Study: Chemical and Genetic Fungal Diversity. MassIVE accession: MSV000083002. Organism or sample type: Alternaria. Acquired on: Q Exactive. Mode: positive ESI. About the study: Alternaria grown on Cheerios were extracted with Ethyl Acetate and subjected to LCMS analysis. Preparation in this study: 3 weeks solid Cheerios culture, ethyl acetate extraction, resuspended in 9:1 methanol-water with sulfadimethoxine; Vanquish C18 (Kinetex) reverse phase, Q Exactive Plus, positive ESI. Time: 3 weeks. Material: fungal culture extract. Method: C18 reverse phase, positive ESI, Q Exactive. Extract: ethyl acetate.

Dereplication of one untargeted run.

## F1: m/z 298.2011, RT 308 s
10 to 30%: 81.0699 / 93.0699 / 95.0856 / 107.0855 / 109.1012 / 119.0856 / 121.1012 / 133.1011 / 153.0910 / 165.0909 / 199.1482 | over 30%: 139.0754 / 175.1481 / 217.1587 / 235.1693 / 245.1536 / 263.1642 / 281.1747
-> C16H28NO4+; most likely C16H24O4 as [M+NH4]+. No structure assigned. (p = 0.99).
Assigned peaks: 281.1747 C16H25O4+ (NH3 lost); 263.1642 C16H23O3+ (H2O + NH3 lost); 245.1536 C16H21O2+ (2 H2O + NH3 lost); 235.1693 C15H23O2+ (CH5NO2 lost); 217.1587 C15H21O+ (CH7NO3 lost); 199.1482 C15H19+ (CH9NO4 lost); 175.1481 C13H19+; 165.0909 C10H13O2+; 153.0910 C9H13O2+; 139.0754 C8H11O2+; 133.1011 C10H13+; 119.0856 C9H11+; 109.1012 C8H13+; 107.0855 C8H11+; 95.0856 C7H11+; 93.0699 C7H9+; 81.0699 C6H9+

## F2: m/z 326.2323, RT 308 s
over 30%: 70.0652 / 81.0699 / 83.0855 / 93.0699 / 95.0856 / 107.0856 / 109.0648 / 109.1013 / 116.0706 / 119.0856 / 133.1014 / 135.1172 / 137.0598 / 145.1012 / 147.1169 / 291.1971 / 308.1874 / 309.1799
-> The ion is C18H32NO4+. (p = 0.99).
Assigned peaks: 147.1169 C11H15+; 145.1012 C11H13+; 137.0598 C8H9O2+; 135.1172 C10H15+; 133.1014 C10H13+; 119.0856 C9H11+; 109.1013 C8H13+; 109.0648 C7H9O+; 107.0856 C8H11+; 95.0856 C7H11+; 93.0699 C7H9+; 83.0855 C6H11+; 81.0699 C6H9+

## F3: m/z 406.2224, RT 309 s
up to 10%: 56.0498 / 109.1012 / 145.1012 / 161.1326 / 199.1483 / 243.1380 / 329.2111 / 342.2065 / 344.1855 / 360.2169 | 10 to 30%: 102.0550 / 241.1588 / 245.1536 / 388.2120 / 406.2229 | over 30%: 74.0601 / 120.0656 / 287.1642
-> C22H32NO6+; most likely C22H31NO6 as [M+H]+. No structure assigned. Class: Carboxylic acids and derivatives. (p = 0.78).
Assigned peaks: 406.2229 C22H32NO6+ precursor; 388.2120 C22H30NO5+ (H2O lost); 360.2169 C21H30NO4+ (CH2O2 lost); 344.1855 C20H26NO4+ (C2H6O2 lost); 342.2065 C21H28NO3+ (CH2O2 + H2O lost); 329.2111 C21H29O3+ (CH3NO3 lost); 287.1642 C18H23O3+; 245.1536 C16H21O2+; 243.1380 C16H19O2+; 241.1588 C17H21O+; 199.1483 C15H19+; 161.1326 C12H17+; 145.1012 C11H13+; 120.0656 C4H10NO3+; 109.1012 C8H13+; 102.0550 C4H8NO2+; 74.0601 C3H8NO+; 56.0498 C3H6N+

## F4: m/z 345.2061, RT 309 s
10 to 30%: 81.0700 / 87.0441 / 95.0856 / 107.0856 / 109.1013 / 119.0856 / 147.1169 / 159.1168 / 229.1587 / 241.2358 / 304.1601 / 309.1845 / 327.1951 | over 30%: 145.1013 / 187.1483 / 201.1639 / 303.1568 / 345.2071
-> The ion is C21H29O4+. (p = 1.00).
Assigned peaks: 345.2071 C21H29O4+ precursor; 327.1951 C21H27O3+ (H2O lost); 309.1845 C21H25O2+ (2 H2O lost); 229.1587 C16H21O+; 201.1639 C15H21+; 187.1483 C14H19+; 159.1168 C12H15+; 147.1169 C11H15+; 145.1013 C11H13+; 119.0856 C9H11+; 109.1013 C8H13+; 107.0856 C8H11+; 95.0856 C7H11+; 87.0441 C4H7O2+; 81.0700 C6H9+

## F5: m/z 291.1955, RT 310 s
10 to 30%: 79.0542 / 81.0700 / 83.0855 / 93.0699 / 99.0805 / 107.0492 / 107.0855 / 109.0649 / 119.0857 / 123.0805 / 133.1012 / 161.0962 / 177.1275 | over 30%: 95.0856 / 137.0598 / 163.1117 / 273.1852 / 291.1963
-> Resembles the [M+H]+ spectrum of FA 18:4 (m/z 277.2162); the precursor differs by +O -H2. 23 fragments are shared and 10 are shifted. So [M+H]+ of C18H26O3. The scaffold is a hypothesis. May be an in-source fragment of F2.
Assigned peaks: 291.1963 C18H27O3+ precursor; 273.1852 C18H25O2+ (H2O lost); 177.1275 C12H17O+; 163.1117 C11H15O+; 161.0962 C11H13O+; 137.0598 C8H9O2+; 133.1012 C10H13+; 123.0805 C8H11O+; 119.0857 C9H11+; 109.0649 C7H9O+; 107.0855 C8H11+; 107.0492 C7H7O+; 99.0805 C6H11O+; 95.0856 C7H11+; 93.0699 C7H9+; 83.0855 C6H11+; 81.0700 C6H9+; 79.0542 C6H7+

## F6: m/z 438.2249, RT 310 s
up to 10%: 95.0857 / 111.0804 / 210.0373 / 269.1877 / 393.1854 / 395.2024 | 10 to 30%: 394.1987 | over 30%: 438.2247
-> C24H33NNaO5+; most likely C24H33NO5 as [M+Na]+. No structure assigned. (p = 0.96).
Assigned peaks: 438.2247 C24H33NNaO5+ precursor; 394.1987 C22H29NNaO4+ (C2H4O lost); 210.0373 C7H9NNaO5+

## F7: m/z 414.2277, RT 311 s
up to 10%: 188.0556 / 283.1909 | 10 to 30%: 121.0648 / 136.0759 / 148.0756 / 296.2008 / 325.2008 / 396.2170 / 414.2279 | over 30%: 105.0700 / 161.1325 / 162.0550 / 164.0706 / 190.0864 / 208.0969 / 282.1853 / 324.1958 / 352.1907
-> The ion is C24H32NO5+. (p = 0.99).
Assigned peaks: 414.2279 C24H32NO5+ precursor; 396.2170 C24H30NO4+ (H2O lost); 352.1907 C22H26NO3+ (C2H6O2 lost); 324.1958 C21H26NO2+ (C3H6O3 lost); 296.2008 C20H26NO+; 282.1853 C19H24NO+; 208.0969 C11H14NO3+; 190.0864 C11H12NO2+; 188.0556 C7H10NO5+; 164.0706 C9H10NO2+; 162.0550 C9H8NO2+; 161.1325 C12H17+; 148.0756 C9H10NO+; 136.0759 C8H10NO+; 121.0648 C8H9O+; 105.0700 C8H9+

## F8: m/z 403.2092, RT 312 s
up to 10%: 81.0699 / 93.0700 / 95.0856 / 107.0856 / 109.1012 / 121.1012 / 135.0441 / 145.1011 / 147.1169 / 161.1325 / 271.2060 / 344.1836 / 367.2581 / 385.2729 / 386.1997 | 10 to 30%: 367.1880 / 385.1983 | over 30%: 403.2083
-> C21H32NaO6+; most likely C21H32O6 as [M+Na]+. No structure assigned. (p = 0.96).
Assigned peaks: 403.2083 C21H32NaO6+ precursor; 385.1983 C21H30NaO5+ (H2O lost); 271.2060 C19H27O+; 161.1325 C12H17+; 147.1169 C11H15+; 145.1011 C11H13+; 135.0441 C8H7O2+; 109.1012 C8H13+; 107.0856 C8H11+; 95.0856 C7H11+; 93.0700 C7H9+; 81.0699 C6H9+

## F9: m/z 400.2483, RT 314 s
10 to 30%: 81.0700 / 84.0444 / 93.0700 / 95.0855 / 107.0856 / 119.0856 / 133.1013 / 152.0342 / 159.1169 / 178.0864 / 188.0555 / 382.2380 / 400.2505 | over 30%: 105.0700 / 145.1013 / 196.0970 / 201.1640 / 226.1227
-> C24H33NO4, [M+H]+: Altersetin or an isomer (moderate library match). CC=CC=CC1C=CC2CC(C)CCC2C1(C)C(O)=C1C(=O)C(C(C)O)N=C1O The spectrum does not separate it from CC=CC=CC1C=CC2CC(C)CCC2C1(C)C(=O)c1c(O)[nH]c(C(C)O)c1O.
Assigned peaks: 400.2505 C24H34NO4+ precursor; 382.2380 C24H32NO3+ (H2O lost); 201.1640 C15H21+; 196.0970 C10H14NO3+; 178.0864 C10H12NO2+; 159.1169 C12H15+; 152.0342 C7H6NO3+; 145.1013 C11H13+; 133.1013 C10H13+; 119.0856 C9H11+; 107.0856 C8H11+; 105.0700 C8H9+; 95.0855 C7H11+; 93.0700 C7H9+; 84.0444 C4H6NO+; 81.0700 C6H9+

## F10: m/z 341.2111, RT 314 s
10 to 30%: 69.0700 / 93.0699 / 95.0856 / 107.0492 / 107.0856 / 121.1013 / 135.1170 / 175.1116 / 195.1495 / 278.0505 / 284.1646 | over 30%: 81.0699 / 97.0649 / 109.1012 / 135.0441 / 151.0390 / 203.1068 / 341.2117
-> The ion is C22H29O3+. (p = 1.00).
Assigned peaks: 341.2117 C22H29O3+ precursor; 203.1068 C13H15O2+; 175.1116 C12H15O+; 151.0390 C8H7O3+; 135.1170 C10H15+; 135.0441 C8H7O2+; 109.1012 C8H13+; 107.0856 C8H11+; 107.0492 C7H7O+; 97.0649 C6H9O+; 95.0856 C7H11+; 93.0699 C7H9+; 81.0699 C6H9+; 69.0700 C5H9+

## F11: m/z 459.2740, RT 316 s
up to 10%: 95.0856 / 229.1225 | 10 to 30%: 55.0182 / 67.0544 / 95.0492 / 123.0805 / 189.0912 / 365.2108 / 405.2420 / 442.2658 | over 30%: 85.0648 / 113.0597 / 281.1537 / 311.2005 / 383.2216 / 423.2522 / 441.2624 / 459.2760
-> The ion is C27H39O6+. (p = 1.00).
Assigned peaks: 459.2760 C27H39O6+ precursor; 441.2624 C27H37O5+ (H2O lost); 423.2522 C27H35O4+ (2 H2O lost); 405.2420 C27H33O3+ (3 H2O lost); 383.2216 C24H31O4+ (C3H8O2 lost); 365.2108 C24H29O3+ (C3H10O3 lost); 311.2005 C21H27O2+; 281.1537 C19H21O2+; 229.1225 C15H17O2+; 189.0912 C12H13O2+; 123.0805 C8H11O+; 113.0597 C6H9O2+; 95.0856 C7H11+; 95.0492 C6H7O+; 85.0648 C5H9O+; 67.0544 C5H7+; 55.0182 C3H3O+

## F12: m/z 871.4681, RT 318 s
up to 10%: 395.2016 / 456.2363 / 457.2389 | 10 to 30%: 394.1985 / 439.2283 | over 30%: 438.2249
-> Unknown.

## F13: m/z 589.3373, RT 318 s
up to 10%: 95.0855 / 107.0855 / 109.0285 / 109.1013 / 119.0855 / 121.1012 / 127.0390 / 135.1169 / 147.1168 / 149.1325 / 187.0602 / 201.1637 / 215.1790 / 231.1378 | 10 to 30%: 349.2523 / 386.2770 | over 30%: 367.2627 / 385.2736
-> C33H49O9+; most likely C33H48O9 as [M+H]+. No structure assigned. (p = 0.91).
Assigned peaks: 385.2736 C25H37O3+; 367.2627 C25H35O2+; 349.2523 C25H33O+; 231.1378 C15H19O2+; 215.1790 C16H23+; 201.1637 C15H21+; 187.0602 C8H11O5+; 149.1325 C11H17+; 147.1168 C11H15+; 135.1169 C10H15+; 127.0390 C6H7O3+; 119.0855 C9H11+; 109.1013 C8H13+; 109.0285 C6H5O2+; 107.0855 C8H11+; 95.0855 C7H11+

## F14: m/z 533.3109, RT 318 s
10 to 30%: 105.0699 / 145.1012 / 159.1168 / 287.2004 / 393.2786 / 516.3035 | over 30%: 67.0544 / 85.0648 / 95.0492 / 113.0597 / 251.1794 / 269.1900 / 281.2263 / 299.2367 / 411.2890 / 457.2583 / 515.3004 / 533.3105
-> The ion is C30H45O8+. (p = 0.99).
Assigned peaks: 533.3105 C30H45O8+ precursor; 515.3004 C30H43O7+ (H2O lost); 457.2583 C27H37O6+ (C3H8O2 lost); 411.2890 C27H39O3+; 393.2786 C27H37O2+; 299.2367 C21H31O+; 287.2004 C19H27O2+; 281.2263 C21H29+; 269.1900 C19H25O+; 251.1794 C19H23+; 159.1168 C12H15+; 145.1012 C11H13+; 113.0597 C6H9O2+; 105.0699 C8H9+; 95.0492 C6H7O+; 85.0648 C5H9O+; 67.0544 C5H7+

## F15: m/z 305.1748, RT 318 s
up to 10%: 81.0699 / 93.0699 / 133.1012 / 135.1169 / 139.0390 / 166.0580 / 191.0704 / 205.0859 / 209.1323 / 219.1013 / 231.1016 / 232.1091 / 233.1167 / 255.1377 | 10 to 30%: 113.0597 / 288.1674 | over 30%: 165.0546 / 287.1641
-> The ion is C18H25O4+. (p = 1.00).
Assigned peaks: 287.1641 C18H23O3+ (H2O lost); 231.1016 C14H15O3+ (C4H10O lost); 205.0859 C12H13O3+; 165.0546 C9H9O3+; 139.0390 C7H7O3+; 133.1012 C10H13+; 113.0597 C6H9O2+

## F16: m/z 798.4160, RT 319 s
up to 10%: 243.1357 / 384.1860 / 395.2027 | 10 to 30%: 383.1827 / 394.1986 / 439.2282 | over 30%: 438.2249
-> No confident match or formula.

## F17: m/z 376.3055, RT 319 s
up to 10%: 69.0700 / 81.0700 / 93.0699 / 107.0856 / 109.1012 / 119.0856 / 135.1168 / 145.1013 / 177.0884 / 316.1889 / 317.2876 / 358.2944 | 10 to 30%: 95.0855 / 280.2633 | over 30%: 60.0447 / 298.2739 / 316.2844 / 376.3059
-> The ion is C20H42NO5+. (p = 1.00).
Assigned peaks: 376.3059 C20H42NO5+ precursor; 358.2944 C20H40NO4+ (H2O lost); 316.2844 C18H38NO3+ (C2H4O2 lost); 298.2739 C18H36NO2+ (C2H6O3 lost); 280.2633 C18H34NO+ (C2H8O4 lost); 145.1013 C11H13+; 135.1168 C10H15+; 119.0856 C9H11+; 109.1012 C8H13+; 107.0856 C8H11+; 95.0855 C7H11+; 93.0699 C7H9+; 81.0700 C6H9+; 69.0700 C5H9+; 60.0447 C2H6NO+

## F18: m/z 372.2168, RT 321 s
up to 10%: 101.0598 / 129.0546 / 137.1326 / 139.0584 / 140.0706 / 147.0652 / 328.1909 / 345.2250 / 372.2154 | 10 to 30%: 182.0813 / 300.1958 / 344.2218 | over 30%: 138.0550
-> The ion is C22H30NO4+. (p = 0.95).
Assigned peaks: 372.2154 C22H30NO4+ precursor; 344.2218 C21H30NO3+ (CO lost); 328.1909 C20H26NO3+ (C2H4O lost); 300.1958 C19H26NO2+ (C3H4O2 lost); 182.0813 C9H12NO3+; 147.0652 C6H11O4+; 140.0706 C7H10NO2+; 138.0550 C7H8NO2+

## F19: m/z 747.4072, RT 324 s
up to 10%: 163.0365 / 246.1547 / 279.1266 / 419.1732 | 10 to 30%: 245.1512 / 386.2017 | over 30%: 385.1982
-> The ion is C42H60NaO10+. Class: Naphthopyrans. (p = 0.97).
Assigned peaks: 385.1982 C21H30NaO5+; 245.1512 C14H22NaO2+; 163.0365 C7H8NaO3+

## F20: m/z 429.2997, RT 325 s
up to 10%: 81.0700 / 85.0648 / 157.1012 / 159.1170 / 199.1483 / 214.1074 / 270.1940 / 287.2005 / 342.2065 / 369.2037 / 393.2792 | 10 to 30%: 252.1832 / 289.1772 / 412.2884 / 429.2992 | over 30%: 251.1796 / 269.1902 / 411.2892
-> The ion is C27H41O4+. (p = 0.99).
Assigned peaks: 429.2992 C27H41O4+ precursor; 411.2892 C27H39O3+ (H2O lost); 393.2792 C27H37O2+ (2 H2O lost); 287.2005 C19H27O2+; 269.1902 C19H25O+; 251.1796 C19H23+; 199.1483 C15H19+; 159.1170 C12H15+; 157.1012 C12H13+; 85.0648 C5H9O+; 81.0700 C6H9+
